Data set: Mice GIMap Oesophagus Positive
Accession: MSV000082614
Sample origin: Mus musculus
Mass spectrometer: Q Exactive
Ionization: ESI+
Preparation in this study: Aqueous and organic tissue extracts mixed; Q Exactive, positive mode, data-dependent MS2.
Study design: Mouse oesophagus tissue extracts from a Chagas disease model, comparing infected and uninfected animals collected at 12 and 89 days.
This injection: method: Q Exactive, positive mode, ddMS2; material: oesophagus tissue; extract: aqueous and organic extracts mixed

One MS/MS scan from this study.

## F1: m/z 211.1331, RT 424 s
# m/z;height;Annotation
55.055;539;C4H7+
56.965;227;
57.070;560;C4H9+
67.054;691;C5H7+
69.070;435;C5H9+
71.049;300;C4H7O+
71.086;199;C5H11+
73.028;190;C3H5O2+
79.054;321;C6H7+
81.033;562;C5H5O+
81.070;1000;C6H9+
83.049;416;C5H7O+
83.085;410;C6H11+
84.960;253;
85.065;200;C5H9O+
91.054;425;C7H7+
93.070;319;C7H9+
95.049;386;C6H7O+
95.085;825;C7H11+
105.034;238;C7H5O+
105.070;341;C8H9+
107.085;248;C8H11+
109.065;204;C7H9O+
109.101;415;C8H13+
119.085;299;C9H11+
133.101;333;C10H13+
142.061;286;
146.974;225;
147.117;271;C11H15+
169.990;197;
175.112;248;C12H15O+
175.148;209;
187.917;586;
193.122;498;C12H17O2+
193.973;409;
211.132;202;C12H19O3+ (precursor)
Assignment: Formula only (level 4): ion C12H19O3+; adduct uncertain.
